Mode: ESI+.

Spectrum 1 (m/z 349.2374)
67.0545 : 35.7 C5H7+; 69.0700 : 26.6 C5H9+; 79.0544 : 43.1 C6H7+; 81.0700 : 53.5 C6H9+; 91.0541 : 22.8 C7H7+; 93.0699 : 77.2 C7H9+; 95.0856 : 42.6 C7H11+; 97.0648 : 46.8 C6H9O+; 101.0596 : 19.0 C5H9O2+; 105.0700 : 29.5 C8H9+; 107.0855 : 31.2 C8H11+; 109.0645 : 19.6 C7H9O+; 117.0697 : 19.6 C9H9+; 119.0856 : 32.8 C9H11+; 121.1013 : 28.5 C9H13+; 123.0805 : 45.9 C8H11O+; 125.0597 : 30.6 C7H9O2+; 131.0854 : 36.0 C10H11+; 133.1011 : 27.7 C10H13+; 135.0805 : 19.0 C9H11O+; 135.1166 : 47.0 C10H15+; 139.0754 : 57.8 C8H11O2+; 145.1016 : 22.1 C11H13+; 167.0707 : 30.7 C9H11O3+; 171.1166 : 22.5 C13H15+; 173.1326 : 20.1 C13H17+; 179.1431 : 100.0 C12H19O+; 298.1298 : 32.3
ID: Composition C21H33O4+; not identified further. RT 3.4 min.

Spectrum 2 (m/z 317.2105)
67.0545 : 35.5 C5H7+; 79.0544 : 34.5 C6H7+; 81.0700 : 44.1 C6H9+; 91.0543 : 32.7 C7H7+; 93.0699 : 50.1 C7H9+; 95.0491 : 31.7 C6H7O+; 95.0854 : 40.5 C7H11+; 105.0699 : 52.8 C8H9+; 107.0856 : 42.3 C8H11+; 117.0697 : 29.6 C9H9+; 119.0855 : 41.3 C9H11+; 121.1012 : 36.2 C9H13+; 123.0806 : 42.5 C8H11O+; 129.0699 : 31.0 C10H9+; 131.0855 : 53.7 C10H11+; 133.0647 : 25.1 C9H9O+; 133.1011 : 50.4 C10H13+; 143.0855 : 30.2 C11H11+; 145.1012 : 39.0 C11H13+; 149.0963 : 31.2 C10H13O+; 157.1014 : 31.0 C12H13+; 167.1067 : 25.1 C10H15O2+; 171.1167 : 36.6 C13H15+; 189.1272 : 28.0 C13H17O+; 197.1324 : 27.1 C15H17+; 281.1901 : 29.1 C20H25O+; 299.1996 : 100.0 C20H27O2+; 317.2102 : 68.7 precursor
ID: Composition C20H29O3+; not identified further. RT 3.3 min.

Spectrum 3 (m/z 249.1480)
55.0547 : 3.0; 67.0545 : 2.7; 69.0702 : 3.6; 79.0543 : 4.6 C6H7+; 81.0700 : 11.9 C6H9+; 83.0857 : 3.5; 91.0544 : 2.4; 93.0699 : 2.5; 95.0854 : 4.1 C7H11+; 105.0696 : 3.1; 107.0856 : 13.8 C8H11+; 109.0648 : 6.3 C7H9O+; 111.0440 : 8.5 C6H7O2+; 119.0857 : 4.8 C9H11+; 125.0597 : 3.7; 135.0804 : 4.0; 137.0597 : 100.0 C8H9O2+; 138.0631 : 3.9; 147.1164 : 3.0; 151.0757 : 3.5; 161.0962 : 4.0; 175.1484 : 4.5 C13H19+; 185.1320 : 5.7 C14H17+; 203.1427 : 4.9 C14H19O+; 213.1274 : 6.0 C15H17O+; 231.1382 : 3.9; 231.1780 : 2.9; 249.1489 : 6.8 precursor
ID: Composition C15H21O3+; not identified further. RT 3.0 min.

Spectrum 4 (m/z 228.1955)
55.0547 : 18.7 C4H7+; 67.0545 : 28.3 C5H7+; 69.0702 : 18.4 C5H9+; 81.0700 : 39.6 C6H9+; 83.0856 : 38.9 C6H11+; 85.0648 : 6.9 C5H9O+; 91.0543 : 4.6 C7H7+; 93.0699 : 14.7 C7H9+; 95.0855 : 100.0 C7H11+; 97.0648 : 8.9 C6H9O+; 97.1012 : 29.0 C7H13+; 105.0700 : 7.1 C8H9+; 107.0856 : 7.5 C8H11+; 109.1012 : 58.7 C8H13+; 111.0804 : 10.6 C7H11O+; 119.0854 : 16.1 C9H11+; 123.0803 : 5.1 C8H11O+; 123.1167 : 9.5 C9H15+; 133.1012 : 18.2 C10H13+; 135.1170 : 6.8 C10H15+; 137.0960 : 8.8; 147.1167 : 9.8 C11H15+; 149.1328 : 7.8 C11H17+; 151.1483 : 10.5 C11H19+; 175.1481 : 63.7 C13H19+; 193.1585 : 27.0 C13H21O+; 211.1692 : 8.3 C13H23O2+; 228.1964 : 12.0 precursor
ID: Composition C13H26NO2+; not identified further. Likely class: Fatty Acyls. RT 3.3 min.

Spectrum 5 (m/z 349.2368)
67.0546 : 32.0 C5H7+; 79.0543 : 49.0 C6H7+; 81.0700 : 45.7 C6H9+; 91.0542 : 21.5 C7H7+; 93.0699 : 86.0 C7H9+; 95.0855 : 35.8 C7H11+; 97.0648 : 47.9 C6H9O+; 101.0597 : 20.8 C5H9O2+; 105.0698 : 26.8 C8H9+; 107.0855 : 37.5 C8H11+; 111.0804 : 22.6 C7H11O+; 117.0697 : 20.0 C9H9+; 119.0856 : 28.9 C9H11+; 121.0648 : 17.7 C8H9O+; 123.0804 : 23.5 C8H11O+; 125.0597 : 47.2 C7H9O2+; 129.0547 : 19.8 C6H9O3+; 131.0854 : 29.7 C10H11+; 133.1010 : 17.3 C10H13+; 135.1167 : 63.6 C10H15+; 139.0753 : 100.0 C8H11O2+; 145.1012 : 16.5 C11H13+; 149.0961 : 20.7 C10H13O+; 151.0754 : 16.5 C9H11O2+; 167.0704 : 47.6 C9H11O3+; 173.1325 : 24.2 C13H17+; 187.1483 : 17.1 C14H19+; 224.1284 : 24.8
ID: Composition C21H33O4+; not identified further. RT 3.0 min.

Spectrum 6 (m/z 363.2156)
69.0702 : 63.2 C5H9+; 79.0543 : 28.9 C6H7+; 81.0700 : 42.6 C6H9+; 91.0541 : 23.0 C7H7+; 93.0697 : 31.9 C7H9+; 95.0855 : 24.7 C7H11+; 97.0648 : 25.2 C6H9O+; 101.0597 : 21.9 C5H9O2+; 105.0699 : 29.6 C8H9+; 107.0491 : 100.0 C7H7O+; 107.0854 : 21.1 C8H11+; 109.0649 : 53.2 C7H9O+; 111.0439 : 21.3 C6H7O2+; 117.0696 : 22.0 C9H9+; 119.0857 : 22.4 C9H11+; 121.0288 : 22.4 C7H5O2+; 121.0648 : 27.1 C8H9O+; 123.0802 : 23.4 C8H11O+; 129.0545 : 25.6 C6H9O3+; 135.0805 : 17.5 C9H11O+; 137.0592 : 23.9 C8H9O2+; 139.0754 : 19.5 C8H11O2+; 145.1010 : 17.9 C11H13+; 177.1275 : 17.6 C12H17O+; 205.1225 : 35.2 C13H17O2+; 289.1537 : 18.9; 313.1796 : 24.6 C20H25O3+; 363.2171 : 37.0 precursor
ID: Composition C21H31O5+; not identified further. RT 3.2 min.

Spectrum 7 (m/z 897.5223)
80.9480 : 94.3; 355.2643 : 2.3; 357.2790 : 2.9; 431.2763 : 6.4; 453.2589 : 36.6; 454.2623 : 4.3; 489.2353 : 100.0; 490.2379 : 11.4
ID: Unassigned. RT 3.5 min.

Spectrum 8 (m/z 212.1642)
71.0859 : 13.1 C5H11+; 88.9528 : 2.9; 99.0805 : 100.0 C6H11O+; 128.1434 : 8.0 C8H18N+; 142.0863 : 7.9 C7H12NO2+; 142.1590 : 6.6 C9H20N+; 184.1698 : 13.2 C11H22NO+; 212.1645 : 81.1 precursor
ID: Best ion formula, uncertain: C12H22NO2+. RT 3.3 min.

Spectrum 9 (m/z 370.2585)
67.0545 : 40.5 C5H7+; 69.0702 : 20.7 C5H9+; 79.0544 : 38.5 C6H7+; 81.0700 : 41.6 C6H9+; 89.0597 : 29.0; 91.0542 : 71.8 C7H7+; 93.0699 : 43.8 C7H9+; 95.0856 : 40.8 C7H11+; 99.0806 : 21.0 C6H11O+; 105.0699 : 37.8 C8H9+; 107.0855 : 36.5 C8H11+; 117.0698 : 96.5 C9H9+; 119.0854 : 43.1 C9H11+; 121.1013 : 29.4 C9H13+; 129.0699 : 24.2 C10H9+; 131.0855 : 54.9 C10H11+; 133.1011 : 100.0 C10H13+; 135.0803 : 25.1 C9H11O+; 143.0857 : 39.8 C11H11+; 145.1012 : 32.9 C11H13+; 149.0961 : 24.7 C10H13O+; 157.1015 : 29.5 C12H13+; 161.0963 : 82.4 C11H13O+; 169.1013 : 26.7 C13H13+; 171.1167 : 28.2 C13H15+; 183.1171 : 23.2 C14H15+; 201.1272 : 21.3 C14H17O+; 299.2002 : 29.4
ID: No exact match. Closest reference: 7-hydroxy-1,4a-dimethyl-9-oxo-7-propan-2-yl-2,3,4,4b,5,6,10,10a-octahydrophenanthrene-1-carboxylic acid, CC(C)C1(O)C=C2C(=O)CC3C(C)(C(=O)O)CCCC3(C)C2CC1 ([M+NH4]+ 352.2482), shifted by +18.0106 (+H2O). Ion formula C20H36NO5+. The link is tentative. RT 3.1 min.

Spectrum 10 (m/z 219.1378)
56.9654 : 5.4; 67.0545 : 21.3 C5H7+; 69.0702 : 4.9 C5H9+; 79.0544 : 16.0 C6H7+; 81.0703 : 15.5 C6H9+; 87.0442 : 43.8 C4H7O2+; 91.0542 : 51.1 C7H7+; 93.0700 : 17.7 C7H9+; 105.0698 : 33.8 C8H9+; 107.0858 : 8.9 C8H11+; 117.0698 : 32.3 C9H9+; 119.0855 : 34.8 C9H11+; 121.1012 : 38.2 C9H13+; 131.0857 : 37.6 C10H11+; 141.0706 : 14.0 C11H9+; 145.1013 : 30.2 C11H13+; 155.0861 : 9.8 C12H11+; 157.1010 : 27.6 C12H13+; 159.1168 : 53.8 C12H15+; 163.1116 : 16.9 C11H15O+; 173.1333 : 15.1 C13H17+; 178.0835 : 4.9; 183.1166 : 25.0 C14H15+; 187.0891 : 12.9; 196.0934 : 5.2; 200.1286 : 10.8; 201.1271 : 24.9 C14H17O+; 219.1382 : 100.0 precursor
ID: Composition C14H19O2+; not identified further. RT 3.5 min.

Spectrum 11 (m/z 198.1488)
55.0548 : 5.9 C4H7+; 57.0703 : 21.2 C4H9+; 67.0546 : 5.7 C5H7+; 69.0701 : 7.5 C5H9+; 74.0967 : 17.8 C4H12N+; 74.9312 : 13.9; 81.0701 : 6.8 C6H9+; 83.0857 : 13.3 C6H11+; 85.0649 : 84.4 C5H9O+; 93.0699 : 5.1 C7H9+; 95.0854 : 6.5 C7H11+; 97.1012 : 5.4 C7H13+; 100.0755 : 5.7 C5H10NO+; 106.9919 : 6.2; 111.0445 : 5.9 C6H7O2+; 114.0913 : 4.9 C6H12NO+; 115.9642 : 7.2; 125.0029 : 23.0; 128.1435 : 7.4 C8H18N+; 133.9670 : 6.9; 135.1172 : 4.7 C10H15+; 151.9786 : 7.4; 157.1015 : 5.0; 158.0028 : 6.8; 163.1483 : 6.1; 176.0131 : 4.5; 181.1581 : 5.6; 198.1488 : 100.0 precursor
ID: Composition C11H20NO2+; not identified further. RT 3.0 min.

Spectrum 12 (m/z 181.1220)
56.9653 : 0.6; 57.0703 : 0.6 C4H9+; 59.0495 : 1.0 C3H7O+; 69.0701 : 0.7 C5H9+; 79.0544 : 1.0 C6H7+; 81.0700 : 2.5 C6H9+; 93.0699 : 3.6 C7H9+; 95.0855 : 5.6 C7H11+; 97.0648 : 0.5 C6H9O+; 107.0855 : 9.8 C8H11+; 109.1013 : 0.9 C8H13+; 111.0441 : 0.6 C6H7O2+; 119.0854 : 1.2 C9H11+; 121.0649 : 1.0 C8H9O+; 121.1012 : 6.0 C9H13+; 123.0804 : 1.7 C8H11O+; 125.0596 : 1.8 C7H9O2+; 135.1168 : 21.5 C10H15+; 136.1201 : 1.0; 137.1325 : 1.0 C10H17+; 139.0754 : 3.6 C8H11O2+; 145.1012 : 5.0 C11H13+; 153.1273 : 1.3 C10H17O+; 163.1117 : 17.5 C11H15O+; 164.1157 : 1.0; 181.1223 : 100.0 precursor
ID: [M+H]+, C11H16O2, CC1(C)CCCC2(C)OC(=O)C=C12, Dihydroactinidiolide [level 2] Regioisomers cannot be ruled out by MS2. Compound class: Organoheterocyclic compounds > Benzofurans. RT 3.2 min.

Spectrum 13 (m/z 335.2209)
67.0545 : 44.5 C5H7+; 79.0543 : 51.0 C6H7+; 81.0700 : 83.6 C6H9+; 91.0542 : 41.4 C7H7+; 93.0699 : 78.8 C7H9+; 95.0854 : 36.6 C7H11+; 97.0650 : 26.8 C6H9O+; 99.0804 : 100.0 C6H11O+; 105.0699 : 54.7 C8H9+; 107.0856 : 48.8 C8H11+; 109.0646 : 25.9 C7H9O+; 109.1012 : 27.2 C8H13+; 117.0698 : 31.8 C9H9+; 119.0855 : 50.0 C9H11+; 121.1010 : 33.0 C9H13+; 123.0804 : 33.8 C8H11O+; 127.0753 : 33.2 C7H11O2+; 131.0855 : 41.4 C10H11+; 133.1014 : 50.1 C10H13+; 135.1166 : 40.6 C10H15+; 139.0755 : 26.0 C8H11O2+; 145.1012 : 47.3 C11H13+; 149.0959 : 34.4 C10H13O+; 157.1006 : 26.2 C12H13+; 171.1164 : 32.5 C13H15+; 173.1323 : 26.1 C13H17+; 299.2000 : 80.4 C20H27O2+; 317.2090 : 49.0
ID: Composition C20H31O4+; not identified further. RT 3.3 min.

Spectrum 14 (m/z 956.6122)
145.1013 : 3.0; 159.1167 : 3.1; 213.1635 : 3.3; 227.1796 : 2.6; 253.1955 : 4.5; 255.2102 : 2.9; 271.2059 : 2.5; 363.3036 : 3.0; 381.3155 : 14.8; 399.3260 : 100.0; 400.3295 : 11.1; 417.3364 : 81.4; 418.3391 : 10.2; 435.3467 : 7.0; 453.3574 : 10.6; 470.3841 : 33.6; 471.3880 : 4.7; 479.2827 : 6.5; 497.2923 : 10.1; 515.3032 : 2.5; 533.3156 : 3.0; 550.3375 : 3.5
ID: No annotation. RT 3.2 min.

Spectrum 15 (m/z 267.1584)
57.0339 : 10.5 C3H5O+; 73.0287 : 16.6 C3H5O2+; 89.0598 : 14.1; 91.0542 : 8.2 C7H7+; 109.0649 : 19.9 C7H9O+; 113.0597 : 8.8 C6H9O2+; 123.0804 : 5.9 C8H11O+; 129.0696 : 6.1 C10H9+; 131.0854 : 7.4 C10H11+; 133.0860 : 5.9; 133.1011 : 6.3 C10H13+; 143.0854 : 7.4 C11H11+; 147.0804 : 8.6 C10H11O+; 147.1168 : 4.8 C11H15+; 149.0963 : 8.8 C10H13O+; 157.1013 : 10.5 C12H13+; 159.0805 : 4.7; 169.1014 : 5.8 C13H13+; 175.1118 : 21.5 C12H15O+; 185.1326 : 11.6 C14H17+; 189.1273 : 5.4 C13H17O+; 203.1431 : 7.9 C14H19O+; 213.1274 : 15.1 C15H17O+; 223.1332 : 7.5 C13H19O3+; 231.1380 : 22.2 C15H19O2+; 249.1484 : 100.0 C15H21O3+; 250.1512 : 6.5; 267.1593 : 8.5 precursor
ID: Composition C15H23O4+; not identified further. RT 3.0 min.

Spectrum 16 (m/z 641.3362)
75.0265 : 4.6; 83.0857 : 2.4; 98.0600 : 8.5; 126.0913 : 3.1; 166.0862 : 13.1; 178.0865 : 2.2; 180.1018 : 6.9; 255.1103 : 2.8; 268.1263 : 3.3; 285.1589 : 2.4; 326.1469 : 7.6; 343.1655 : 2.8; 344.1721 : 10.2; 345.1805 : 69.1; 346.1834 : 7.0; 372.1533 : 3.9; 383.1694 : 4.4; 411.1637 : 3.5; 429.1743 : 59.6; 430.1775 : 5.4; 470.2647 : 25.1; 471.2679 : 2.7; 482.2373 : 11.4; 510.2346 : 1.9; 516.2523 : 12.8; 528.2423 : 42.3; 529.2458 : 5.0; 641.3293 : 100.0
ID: Not annotated. RT 2.7 min.

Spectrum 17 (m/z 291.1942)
81.0701 : 9.3 C6H9+; 83.0857 : 10.7 C6H11+; 93.0698 : 12.8 C7H9+; 95.0854 : 11.6 C7H11+; 97.0647 : 8.7 C6H9O+; 107.0490 : 9.6 C7H7O+; 107.0854 : 12.8 C8H11+; 109.0648 : 8.2 C7H9O+; 111.0805 : 46.0 C7H11O+; 119.0854 : 9.4 C9H11+; 121.1013 : 10.3 C9H13+; 123.0804 : 15.7 C8H11O+; 133.1011 : 7.8 C10H13+; 135.0802 : 9.8 C9H11O+; 147.1167 : 8.9 C11H15+; 149.0961 : 10.4 C10H13O+; 151.0753 : 100.0 C9H11O2+; 157.1012 : 6.9 C12H13+; 173.1324 : 8.1 C13H17+; 175.1120 : 8.4 C12H15O+; 189.1276 : 30.9 C13H17O+; 191.1438 : 20.9 C13H19O+; 192.1387 : 8.1; 197.1171 : 18.2 C11H17O3+; 207.1382 : 70.3 C13H19O2+; 233.1535 : 80.5 C15H21O2+; 273.1846 : 10.1 C18H25O2+; 291.1944 : 53.3 precursor
ID: Composition C18H27O3+; not identified further. RT 3.4 min.

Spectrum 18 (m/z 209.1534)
67.0546 : 4.6 C5H7+; 71.0494 : 7.1 C4H7O+; 84.9598 : 27.2; 87.0442 : 7.3 C4H7O2+; 93.0702 : 3.9; 95.0492 : 6.5 C6H7O+; 95.0854 : 5.2 C7H11+; 102.9704 : 4.6; 107.0854 : 7.4 C8H11+; 109.0648 : 100.0 C7H9O+; 109.1011 : 20.1 C8H13+; 110.0683 : 4.0; 121.1011 : 4.6 C9H13+; 123.0804 : 11.9 C8H11O+; 131.0856 : 9.8 C10H11+; 133.1012 : 5.2 C10H13+; 135.0804 : 38.6 C9H11O+; 136.0756 : 8.1; 139.0866 : 11.0; 143.9971 : 6.5; 145.1011 : 5.4 C11H13+; 149.0958 : 7.2 C10H13O+; 150.0662 : 13.0; 153.0549 : 23.7; 153.0910 : 5.1 C9H13O2+; 168.0770 : 9.1; 173.1324 : 11.6 C13H17+; 191.1429 : 34.0 C13H19O+
ID: Composition C13H21O2+; not identified further. RT 2.7 min.

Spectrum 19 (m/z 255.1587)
57.0703 : 8.4 C4H9+; 83.0858 : 2.3; 87.0441 : 5.0 C4H7O2+; 89.0595 : 2.4; 91.0542 : 3.6; 95.0855 : 3.9; 109.1012 : 17.0 C8H13+; 111.0803 : 2.3; 125.0961 : 4.2 C8H13O+; 135.0800 : 3.4; 137.0961 : 6.5 C9H13O+; 139.0754 : 11.7 C8H11O2+; 149.1326 : 10.6 C11H17+; 151.1482 : 10.4 C11H19+; 153.0908 : 2.1; 167.1429 : 6.6 C11H19O+; 175.1485 : 2.0; 191.1431 : 4.8 C13H19O+; 193.1588 : 3.8; 195.1380 : 100.0 C12H19O2+; 196.1416 : 5.2; 255.1582 : 11.9 precursor
ID: Composition C14H23O4+; not identified further. RT 3.4 min.

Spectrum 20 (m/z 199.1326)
55.0547 : 6.2 C4H7+; 57.0703 : 9.2 C4H9+; 69.0702 : 3.5; 74.0967 : 10.1; 81.0700 : 4.3 C6H9+; 83.0493 : 5.1 C5H7O+; 85.0649 : 4.8 C5H9O+; 93.0699 : 8.9 C7H9+; 95.0855 : 10.5 C7H11+; 100.0759 : 3.5; 107.0854 : 14.4 C8H11+; 109.0649 : 3.8; 109.1013 : 3.9; 111.0440 : 100.0 C6H7O2+; 125.0024 : 4.0; 125.0597 : 22.2 C7H9O2+; 127.0751 : 4.0 C7H11O2+; 128.9509 : 10.2; 135.0804 : 13.6 C9H11O+; 135.1168 : 28.1 C10H15+; 135.9451 : 3.5; 139.0754 : 5.4 C8H11O2+; 145.1012 : 19.6 C11H13+; 146.9615 : 6.7; 153.1276 : 5.9 C10H17O+; 158.1541 : 17.4; 163.1117 : 24.2 C11H15O+; 181.1223 : 40.8 C11H17O2+
ID: Composition C11H19O3+; not identified further. RT 3.3 min.

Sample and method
Source given for the study: environmental samples
Instrument: Q Exactive
Preparation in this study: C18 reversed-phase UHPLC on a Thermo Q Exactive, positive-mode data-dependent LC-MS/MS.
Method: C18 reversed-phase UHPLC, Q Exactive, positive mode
Dataset: EMP 500 Metabolomics
Tags: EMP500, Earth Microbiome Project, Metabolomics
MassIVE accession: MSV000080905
